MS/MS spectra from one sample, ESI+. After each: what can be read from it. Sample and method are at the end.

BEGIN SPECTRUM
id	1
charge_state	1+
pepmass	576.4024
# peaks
60.081, int 23 "C3H10N+"
67.054, int 7 "C5H7+"
71.073, int 8
86.096, int 52 "C5H12N+"
98.984, int 4 "H4O4P+"
104.107, int 100 "C5H14NO+"
125.000, int 33 "C2H6O4P+"
184.074, int 96 "C5H15NO4P+"
558.396, int 7
576.403, int 37 "precursor"
END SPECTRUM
Fragments are those of a lysophosphatidylcholine. Mass fits LPC 22:2, C30H58NO7P, as [M+H]+. RT 504 s.

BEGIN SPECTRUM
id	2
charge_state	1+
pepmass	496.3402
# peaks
60.081, int 15 "C3H10N+"
71.073, int 5
86.096, int 45 "C5H12N+"
104.107, int 86 "C5H14NO+"
125.000, int 24 "C2H6O4P+"
184.073, int 100 "C5H15NO4P+"
478.329, int 7 "C24H49NO6P+ loss of H2O"
496.340, int 37 "precursor"
END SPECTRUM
lysophosphatidylcholine; LPC 16:0; C24H50NO7P; [M+H]+. RT 506 s.

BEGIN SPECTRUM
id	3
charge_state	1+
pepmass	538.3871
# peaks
60.081, int 16 "C3H10N+"
71.073, int 6
86.096, int 51 "C5H12N+"
104.107, int 100 "C5H14NO+"
125.000, int 30 "C2H6O4P+"
184.073, int 89 "C5H15NO4P+"
520.375, int 7 "C27H55NO6P+ loss of H2O"
538.386, int 42 "precursor"
END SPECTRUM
LPC 19:0, C27H56NO7P, [M+H]+; lysophosphatidylcholine by its class-specific fragments. RT 508 s.

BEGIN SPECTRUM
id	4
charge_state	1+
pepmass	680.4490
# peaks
60.081, int 6 "C3H10N+"
86.096, int 34 "C5H12N+"
89.060, int 4
125.000, int 23 "C2H6O4P+"
184.073, int 100 "C5H15NO4P+"
680.451, int 11 "precursor"
END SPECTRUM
Composition C34H67NO10P+; not identified further. Class: Glycerophospholipids. RT 512 s.

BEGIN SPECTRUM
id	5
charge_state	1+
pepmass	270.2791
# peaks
57.070, int 26 "C4H9+"
71.086, int 23 "C5H11+"
119.979, int 5
158.154, int 17 "C9H20NO+"
206.819, int 6
213.013, int 6
270.280, int 100 "precursor"
END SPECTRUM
C17H36NO+; most likely C17H35NO as [M+H]+. No structure assigned. RT 518 s.
Possible structures for C17H35NO [M+H]+ (probability): N,N-bis(2-ethylhexyl)formamide, CCCCC(CC)CN(C=O)CC(CC)CCCC (28%); N,N-dioctylformamide, CCCCCCCCN(C=O)CCCCCCCC (6%); N-octylnonanamide, CCCCCCCCNC(=O)CCCCCCCC (4%); other (62%)

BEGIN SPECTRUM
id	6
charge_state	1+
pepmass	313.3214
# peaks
57.070, int 35 "C4H9+"
74.096, int 16 "C4H12N+"
91.054, int 7 "C7H7+"
130.159, int 100 "C8H20N+"
156.138, int 12 "C9H18NO+"
313.321, int 79 "precursor"
END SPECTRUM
C19H41N2O+; most likely C19H40N2O as [M+H]+. No structure assigned. Class: Organic carbonic acids and derivatives. RT 523 s.
Possible structures for C19H40N2O [M+H]+ (probability): 1,1-dibutyl-3-decylurea, CCCCCCCCCCNC(=O)N(CCCC)CCCC (28%); other (72%)

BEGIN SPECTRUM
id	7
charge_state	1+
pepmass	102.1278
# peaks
57.070, int 3 "C4H9+ loss of C2H7N"
58.065, int 10 "C3H8N+ loss of C3H8"
60.045, int 1
60.081, int 1 "C3H10N+ loss of C3H6"
72.081, int 2 "C4H10N+ loss of C2H6"
74.060, int 1
74.096, int 14 "C4H12N+ loss of C2H4"
102.128, int 100 "precursor"
END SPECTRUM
Composition C6H16N+; not identified further. Class: Organonitrogen compounds. RT 524 s.

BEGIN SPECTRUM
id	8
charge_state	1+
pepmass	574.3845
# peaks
60.081, int 7 "C3H10N+"
86.096, int 15 "C5H12N+"
104.107, int 100 "C5H14NO+"
146.982, int 10 "C2H5NaO4P+"
235.765, int 4
426.141, int 5
429.038, int 5
502.512, int 6
515.311, int 34 "C25H49NaO7P+ loss of C3H9N"
574.385, int 34 "precursor"
END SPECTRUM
C28H58NNaO7P+; most likely C28H58NO7P as [M+Na]+. No structure assigned. Class: Glycerophospholipids. RT 524 s.

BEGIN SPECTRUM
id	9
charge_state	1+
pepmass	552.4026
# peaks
60.081, int 16 "C3H10N+"
71.073, int 6
86.096, int 52 "C5H12N+"
104.107, int 100 "C5H14NO+"
125.000, int 29 "C2H6O4P+"
184.073, int 87 "C5H15NO4P+"
534.391, int 9 "C28H57NO6P+ loss of H2O"
552.402, int 47 "precursor"
END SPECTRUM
Fragments are those of a lysophosphatidylcholine. Mass fits LPC 20:0, C28H58NO7P, as [M+H]+. RT 524 s.

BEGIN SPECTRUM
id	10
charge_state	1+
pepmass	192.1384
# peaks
72.044, int 7 "C3H6NO+"
100.076, int 6 "C5H10NO+ loss of C7H8"
109.065, int 10 "C7H9O+ loss of C5H9N"
119.049, int 100 "C8H7O+ loss of C4H11N"
192.138, int 57 "precursor"
END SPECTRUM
Composition C12H18NO+; not identified further. Class: Benzene and substituted derivatives. RT 526 s.

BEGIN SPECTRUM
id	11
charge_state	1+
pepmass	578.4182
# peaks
60.081, int 11 "C3H10N+"
71.073, int 7
86.096, int 44 "C5H12N+"
104.107, int 92 "C5H14NO+"
125.000, int 21 "C2H6O4P+"
184.073, int 100 "C5H15NO4P+"
560.404, int 9
578.418, int 45 "precursor"
END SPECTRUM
[M+H]+ of LPC 22:1, C30H60NO7P (rule-based lipid annotation). RT 530 s.

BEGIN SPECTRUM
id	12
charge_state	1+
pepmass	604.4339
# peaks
60.081, int 10 "C3H10N+"
71.073, int 6
86.096, int 42 "C5H12N+"
104.107, int 100 "C5H14NO+"
125.000, int 20 "C2H6O4P+"
184.073, int 82 "C5H15NO4P+"
586.421, int 11
604.433, int 47 "precursor"
END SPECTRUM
[M+H]+ of LPC 24:2, C32H62NO7P (rule-based lipid annotation). RT 533 s.

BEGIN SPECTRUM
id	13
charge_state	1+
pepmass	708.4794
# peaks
60.081, int 7 "C3H10N+"
86.097, int 23 "C5H12N+"
89.060, int 6
125.000, int 16 "C2H6O4P+"
184.073, int 100 "C5H15NO4P+"
287.932, int 4
341.119, int 4
708.475, int 13 "precursor"
END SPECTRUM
Composition C36H71NO10P+; not identified further. Class: Glycerophospholipids. RT 540 s.

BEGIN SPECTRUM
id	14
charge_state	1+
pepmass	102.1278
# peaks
57.070, int 5 "C4H9+ loss of C2H7N"
58.065, int 9 "C3H8N+ loss of C3H8"
59.073, int 2
60.081, int 1 "C3H10N+ loss of C3H6"
72.081, int 3 "C4H10N+ loss of C2H6"
74.096, int 13 "C4H12N+ loss of C2H4"
84.081, int 1
102.128, int 100 "precursor"
END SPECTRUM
Composition C6H16N+; not identified further. Class: Organonitrogen compounds. RT 549 s.

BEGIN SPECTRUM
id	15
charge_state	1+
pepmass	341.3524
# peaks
57.070, int 40 "C4H9+"
74.096, int 18 "C4H12N+"
130.159, int 100 "C8H20N+"
156.138, int 5 "C9H18NO+"
341.352, int 46 "precursor"
END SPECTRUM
C21H45N2O+; most likely C21H44N2O as [M+H]+. No structure assigned. Class: Organic carbonic acids and derivatives. RT 551 s.
Possible structures for C21H44N2O [M+H]+ (probability): 1,1-dibutyl-3-dodecylurea, CCCCCCCCCCCCNC(=O)N(CCCC)CCCC (48%); other (52%)

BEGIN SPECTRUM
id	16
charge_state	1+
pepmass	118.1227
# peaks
55.055, int 3 "C4H7+ loss of C2H9NO"
58.065, int 6 "C3H8N+ loss of C3H8O"
59.073, int 5
72.081, int 19 "C4H10N+ loss of C2H6O"
73.065, int 3 "C4H9O+ loss of C2H7N"
74.096, int 5 "C4H12N+ loss of C2H4O"
100.112, int 45 "C6H14N+ loss of H2O"
101.116, int 4
118.123, int 100 "precursor"
END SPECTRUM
C6H16NO+; most likely C6H15NO as [M+H]+. No structure assigned. RT 551 s.
Possible structures for C6H15NO [M+H]+ (probability): N,N-Diethylethanolamine, CCN(CC)CCO (38%); 3-(ethylamino)butan-2-ol, CCNC(C)C(C)O (7%); other (55%)

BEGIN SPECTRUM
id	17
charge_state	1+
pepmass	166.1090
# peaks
67.029, int 12 "C3H3N2+ loss of C4H9N3"
120.081, int 51
124.087, int 7 "C6H10N3+ loss of CH2N2"
125.082, int 100 "C5H9N4+ loss of C2H3N"
149.082, int 9 "C7H9N4+ loss of NH3"
166.109, int 16 "precursor"
END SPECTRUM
Composition C7H12N5+; not identified further. RT 552 s.

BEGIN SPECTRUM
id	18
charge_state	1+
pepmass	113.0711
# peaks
69.045, int 66 "C3H5N2+ loss of C2H4O"
70.065, int 7 "C4H8N+ loss of HNCO"
96.081, int 14
113.071, int 100 "precursor"
END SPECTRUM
Composition C5H9N2O+; not identified further. Class: Azoles. RT 554 s.

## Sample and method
Organism: Mus musculus
Mass spectrometer: Q Exactive
Preparation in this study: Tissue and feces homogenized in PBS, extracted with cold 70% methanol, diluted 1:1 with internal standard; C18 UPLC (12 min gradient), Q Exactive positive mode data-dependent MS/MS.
Run details: material: blood serum; extract: 70% methanol
Data set: BAAT knockout mouse metabolome
